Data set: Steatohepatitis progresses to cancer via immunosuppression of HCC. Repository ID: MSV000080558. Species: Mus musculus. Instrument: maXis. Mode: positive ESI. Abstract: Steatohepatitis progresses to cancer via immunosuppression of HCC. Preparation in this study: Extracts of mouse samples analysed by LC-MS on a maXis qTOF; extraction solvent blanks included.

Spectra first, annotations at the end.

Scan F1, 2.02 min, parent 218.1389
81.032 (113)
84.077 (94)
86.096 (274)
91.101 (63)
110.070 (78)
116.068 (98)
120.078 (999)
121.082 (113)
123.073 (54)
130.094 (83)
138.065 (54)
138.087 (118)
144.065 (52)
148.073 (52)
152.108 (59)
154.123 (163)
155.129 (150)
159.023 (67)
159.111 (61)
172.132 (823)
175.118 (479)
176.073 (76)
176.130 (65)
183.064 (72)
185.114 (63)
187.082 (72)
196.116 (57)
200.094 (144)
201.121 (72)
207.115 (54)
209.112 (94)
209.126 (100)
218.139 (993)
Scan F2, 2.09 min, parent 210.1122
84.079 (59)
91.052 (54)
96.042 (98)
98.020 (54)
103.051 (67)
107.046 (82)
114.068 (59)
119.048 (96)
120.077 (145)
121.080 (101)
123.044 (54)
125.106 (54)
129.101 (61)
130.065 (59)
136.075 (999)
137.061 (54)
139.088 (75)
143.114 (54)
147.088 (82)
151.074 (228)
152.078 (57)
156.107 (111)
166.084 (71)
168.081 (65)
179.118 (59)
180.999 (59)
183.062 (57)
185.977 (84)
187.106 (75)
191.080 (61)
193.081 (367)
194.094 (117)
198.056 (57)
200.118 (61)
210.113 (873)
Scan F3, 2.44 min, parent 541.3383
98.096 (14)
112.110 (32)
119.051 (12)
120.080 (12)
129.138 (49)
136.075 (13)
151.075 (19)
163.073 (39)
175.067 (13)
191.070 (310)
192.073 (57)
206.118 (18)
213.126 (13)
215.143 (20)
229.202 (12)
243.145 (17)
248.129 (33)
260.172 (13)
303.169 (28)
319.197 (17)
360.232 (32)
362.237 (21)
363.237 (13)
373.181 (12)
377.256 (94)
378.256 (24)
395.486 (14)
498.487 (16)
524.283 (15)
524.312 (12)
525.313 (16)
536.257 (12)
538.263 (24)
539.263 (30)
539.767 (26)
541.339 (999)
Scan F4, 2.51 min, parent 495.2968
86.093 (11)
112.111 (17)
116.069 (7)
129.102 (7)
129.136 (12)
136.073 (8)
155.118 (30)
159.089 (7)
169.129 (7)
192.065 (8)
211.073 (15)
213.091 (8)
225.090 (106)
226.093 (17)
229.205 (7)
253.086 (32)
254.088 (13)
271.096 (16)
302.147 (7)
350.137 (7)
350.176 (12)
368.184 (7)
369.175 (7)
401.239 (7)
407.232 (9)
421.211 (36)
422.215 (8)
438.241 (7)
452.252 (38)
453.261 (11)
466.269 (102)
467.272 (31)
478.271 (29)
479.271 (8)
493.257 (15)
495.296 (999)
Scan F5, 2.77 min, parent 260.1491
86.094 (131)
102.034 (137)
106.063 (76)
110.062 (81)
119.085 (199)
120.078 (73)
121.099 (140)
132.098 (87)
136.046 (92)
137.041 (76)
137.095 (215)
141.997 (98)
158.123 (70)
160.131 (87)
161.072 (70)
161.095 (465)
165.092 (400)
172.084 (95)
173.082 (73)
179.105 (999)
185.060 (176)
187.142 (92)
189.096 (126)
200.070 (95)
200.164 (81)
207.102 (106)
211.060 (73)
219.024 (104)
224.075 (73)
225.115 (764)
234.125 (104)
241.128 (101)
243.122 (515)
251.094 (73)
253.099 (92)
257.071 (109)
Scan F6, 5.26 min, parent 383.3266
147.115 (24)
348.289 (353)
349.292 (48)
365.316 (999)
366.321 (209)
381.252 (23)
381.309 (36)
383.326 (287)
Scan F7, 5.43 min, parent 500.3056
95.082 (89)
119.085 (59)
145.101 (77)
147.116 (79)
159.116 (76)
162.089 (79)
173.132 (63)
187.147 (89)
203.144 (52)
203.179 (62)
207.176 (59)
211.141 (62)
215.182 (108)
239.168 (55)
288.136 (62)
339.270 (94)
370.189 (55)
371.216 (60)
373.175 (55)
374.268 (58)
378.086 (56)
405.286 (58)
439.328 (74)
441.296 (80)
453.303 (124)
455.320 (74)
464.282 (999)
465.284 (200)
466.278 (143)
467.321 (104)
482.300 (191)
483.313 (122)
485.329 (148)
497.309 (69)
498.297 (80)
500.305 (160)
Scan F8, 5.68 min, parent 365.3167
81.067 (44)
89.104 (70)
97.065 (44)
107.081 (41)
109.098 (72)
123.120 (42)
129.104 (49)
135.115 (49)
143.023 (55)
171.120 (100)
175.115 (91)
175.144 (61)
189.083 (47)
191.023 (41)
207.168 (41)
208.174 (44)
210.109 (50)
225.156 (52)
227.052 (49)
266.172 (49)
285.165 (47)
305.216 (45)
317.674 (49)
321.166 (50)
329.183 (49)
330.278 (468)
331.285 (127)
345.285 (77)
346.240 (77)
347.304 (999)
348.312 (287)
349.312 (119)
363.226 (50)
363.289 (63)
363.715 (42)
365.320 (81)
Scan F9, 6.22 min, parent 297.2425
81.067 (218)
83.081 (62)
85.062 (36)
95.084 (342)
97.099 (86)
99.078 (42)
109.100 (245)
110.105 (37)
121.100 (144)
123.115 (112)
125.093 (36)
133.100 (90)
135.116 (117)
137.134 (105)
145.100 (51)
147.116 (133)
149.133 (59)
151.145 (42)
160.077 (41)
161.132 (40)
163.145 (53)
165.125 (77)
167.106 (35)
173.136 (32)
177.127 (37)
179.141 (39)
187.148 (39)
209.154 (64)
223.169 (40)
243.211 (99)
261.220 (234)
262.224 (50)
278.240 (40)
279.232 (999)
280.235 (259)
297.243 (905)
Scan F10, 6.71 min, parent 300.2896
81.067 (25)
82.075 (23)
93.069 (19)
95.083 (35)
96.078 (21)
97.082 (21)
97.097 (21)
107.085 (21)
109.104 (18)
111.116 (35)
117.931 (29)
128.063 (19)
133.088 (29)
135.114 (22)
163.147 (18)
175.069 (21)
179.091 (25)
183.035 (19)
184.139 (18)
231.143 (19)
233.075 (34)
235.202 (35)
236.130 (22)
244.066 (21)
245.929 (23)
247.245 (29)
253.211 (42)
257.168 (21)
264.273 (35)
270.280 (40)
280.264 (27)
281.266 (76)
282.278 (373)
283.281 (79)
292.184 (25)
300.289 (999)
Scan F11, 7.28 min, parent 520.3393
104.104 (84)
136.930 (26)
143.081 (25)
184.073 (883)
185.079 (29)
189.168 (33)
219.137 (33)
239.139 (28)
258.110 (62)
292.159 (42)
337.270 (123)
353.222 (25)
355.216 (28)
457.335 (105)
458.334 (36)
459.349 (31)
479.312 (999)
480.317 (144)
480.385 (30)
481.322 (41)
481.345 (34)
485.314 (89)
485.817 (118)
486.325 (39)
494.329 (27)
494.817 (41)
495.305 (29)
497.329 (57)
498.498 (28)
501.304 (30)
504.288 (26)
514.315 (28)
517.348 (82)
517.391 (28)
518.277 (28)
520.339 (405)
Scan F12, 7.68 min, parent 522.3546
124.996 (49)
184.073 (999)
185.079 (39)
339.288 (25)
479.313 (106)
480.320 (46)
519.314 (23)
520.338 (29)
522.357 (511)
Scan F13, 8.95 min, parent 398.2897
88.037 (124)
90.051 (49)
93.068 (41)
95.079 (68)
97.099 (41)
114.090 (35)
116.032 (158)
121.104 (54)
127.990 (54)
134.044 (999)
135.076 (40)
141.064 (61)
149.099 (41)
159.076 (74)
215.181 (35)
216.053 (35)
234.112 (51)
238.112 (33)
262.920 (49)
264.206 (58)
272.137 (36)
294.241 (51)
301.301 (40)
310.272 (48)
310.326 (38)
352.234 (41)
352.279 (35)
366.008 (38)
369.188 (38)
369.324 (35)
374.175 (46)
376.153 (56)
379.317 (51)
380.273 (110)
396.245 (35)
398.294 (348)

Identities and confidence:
F1 (218.1389): The ion is C10H20NO4+. Class: Carboxylic acids and derivatives. Confidence 0.99.
Peak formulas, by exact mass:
218.139 = C10H20NO4+ precursor
172.132 = C9H18NO2+ (CH2O2 lost)
154.123 = C9H16NO+ (CH2O2 + H2O lost)
144.065 = C6H10NO3+ (C4H10O lost)
86.096 = C5H12N+ (C5H8O4 lost)
F2 (210.1122): C11H16NO3+; most likely C11H15NO3 as [M+H]+. No structure assigned. Confidence 0.96.
Peak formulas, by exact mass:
210.113 = C11H16NO3+ precursor
151.074 = C9H11O2+ (C2H5NO lost)
136.075 = C8H10NO+ (C3H6O2 lost)
130.065 = C9H8N+ (C2H8O3 lost)
123.044 = C7H7O2+ (C4H9NO lost)
119.048 = C8H7O+ (C3H9NO2 lost)
84.079 = C5H10N+ (C6H6O3 lost)
Chance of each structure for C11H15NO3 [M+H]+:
35% Tyrosine ethyl ester, CCOC(=O)C(N)Cc1ccc(O)cc1
65% other
F3 (541.3383): C30H45N4O5+; most likely C30H44N4O5 as [M+H]+. No structure assigned.
Peak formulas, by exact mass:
541.339 = C30H45N4O5+ precursor
377.256 = C25H33N2O+ (C5H12N2O4 lost)
363.237 = C19H31N4O3+ (C11H14O2 lost)
360.232 = C25H30NO+ (C5H15N3O4 lost)
319.197 = C13H27N4O5+
303.169 = C17H23N2O3+
248.129 = C17H16N2+•
215.143 = C15H19O+
213.126 = C15H17O+
191.070 = C11H11O3+
163.073 = C8H9N3O+•
151.075 = C9H11O2+
136.075 = C8H10NO+
129.138 = C7H17N2+
98.096 = C6H12N+
F4 (495.2968): C28H39N4O4+; most likely C28H38N4O4 as [M+H]+. No structure assigned.
Peak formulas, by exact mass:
495.296 = C28H39N4O4+ precursor
466.269 = C27H36N3O4+ (CH3N lost)
452.252 = C26H34N3O4+ (C2H5N lost)
421.211 = C25H29N2O4+ (C3H10N2 lost)
407.232 = C25H31N2O3+ (C3H8N2O lost)
368.184 = C22H26NO4+ (C6H13N3 lost)
350.176 = C25H22N2+•
350.137 = C21H20NO4+ (C7H19N3 lost)
253.086 = C19H11N+•
225.090 = C15H13O2+
213.091 = C14H13O2+
211.073 = C14H11O2+
192.065 = C10H10NO3+
129.102 = C6H13N2O+
116.069 = C5H10NO2+
112.111 = C7H14N+
Chance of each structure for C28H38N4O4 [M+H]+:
8% O=C1CC2NCCCNCCCCN(CCCN1)C(=O)CCc1ccc(O)c(c1)Oc1ccc2cc1 (in silico)
3% O=C1CC2NCCCNCCCCN(CCCN1)C(=O)C(Cc1ccc(O)cc1)c1cc2ccc1O (in silico)
89% other
F5 (260.1491): The ion is C12H22NO5+. Confidence 0.98.
Peak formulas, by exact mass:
243.122 = C12H19O5+ (NH3 lost)
179.105 = C11H15O2+ (CH7NO3 lost)
161.095 = C11H13O+ (CH9NO4 lost)
137.095 = C9H13O+ (C3H9NO4 lost)
119.085 = C9H11+ (C3H11NO5 lost)
F6 (383.3266): C22H43N2O3+; most likely C22H42N2O3 as [M+H]+. No structure assigned. Confidence 0.96.
Peak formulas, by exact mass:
383.326 = C22H43N2O3+ precursor
365.316 = C22H41N2O2+ (H2O lost)
348.289 = C22H38NO2+ (H2O + NH3 lost)
F7 (500.3056): The ion is C26H46NO6S+.
Peak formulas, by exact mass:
500.305 = C26H46NO6S+ precursor
467.321 = C26H45NO6+•
464.282 = C26H42NO4S+ (2 H2O lost)
374.268 = C23H36NO3+ (C3H10O3S lost)
339.270 = C21H39OS+ (C5H7NO5 lost)
215.182 = C13H27S+
203.179 = C15H23+
187.147 = C14H19+
173.132 = C13H17+
159.116 = C12H15+
147.116 = C11H15+
145.101 = C11H13+
119.085 = C9H11+
Chance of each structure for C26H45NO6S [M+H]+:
26% Taurodeoxycholic acid, CC(CCC(=O)NCCS(=O)(=O)O)C1CCC2C3CCC4CC(O)CCC4(C)C3CC(O)C12C
3% CC(CCC(=O)NCCS(=O)(=O)O)C1CCC2C1C(C)CC1C2C(O)CC2CC(O)CCC21C
71% other
F8 (365.3167): The ion is C22H41N2O2+.
Peak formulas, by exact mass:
348.312 = C22H40N2O+•
347.304 = C22H39N2O+ (H2O lost)
331.285 = C22H37NO+•
330.278 = C22H36NO+ (H2O + NH3 lost)
107.081 = C3H11N2O2+
97.065 = C6H9O+
F9 (297.2425): [M+H]+ of FA 18:2;O, C18H32O3; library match, given at the level the spectrum supports. Only the carbons, unsaturation and extra oxygens of the chain are known.
Peak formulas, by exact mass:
297.243 = C18H33O3+ precursor
279.232 = C18H31O2+ (H2O lost)
261.220 = C18H29O+ (2 H2O lost)
223.169 = C14H23O2+ (C4H10O lost)
161.132 = C12H17+ (C6H16O3 lost)
147.116 = C11H15+ (C7H18O3 lost)
145.100 = C11H13+ (C7H20O3 lost)
135.116 = C10H15+ (C8H18O3 lost)
133.100 = C10H13+ (C8H20O3 lost)
121.100 = C9H13+ (C9H20O3 lost)
109.100 = C8H13+ (C10H20O3 lost)
F10 (300.2896): The ion is C18H38NO2+. Confidence 1.00.
Peak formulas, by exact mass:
300.289 = C18H38NO2+ precursor
282.278 = C18H36NO+ (H2O lost)
163.147 = C12H19+ (C6H19NO2 lost)
111.116 = C8H15+ (C10H23NO2 lost)
107.085 = C8H11+ (C10H27NO2 lost)
93.069 = C7H9+
F11 (520.3393): The ion is C26H51NO7P+. Confidence 0.96.
Peak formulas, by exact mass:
520.339 = C26H51NO7P+ precursor
479.312 = C24H48O7P+ (C2H3N lost)
258.110 = C15H16NO3+
184.073 = C5H15NO4P+
F12 (522.3546): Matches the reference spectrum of LPC 18:1: C26H52NO7P, ion [M+H]+. Could also be LPC 18:1 or its isomer PC O-18:1.
Peak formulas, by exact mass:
522.357 = C26H53NO7P+ precursor
339.288 = C21H39O3+ (C5H14NO4P lost)
185.079 = C9H13O4+
184.073 = C5H15NO4P+
F13 (398.2897): C22H40NO5+; most likely C22H39NO5 as [M+H]+. No structure assigned. Class: Carboxylic acids and derivatives.
Peak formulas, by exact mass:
310.272 = C19H36NO2+ (C3H4O3 lost)
294.241 = C18H32NO2+ (C4H8O3 lost)
134.044 = C4H8NO4+
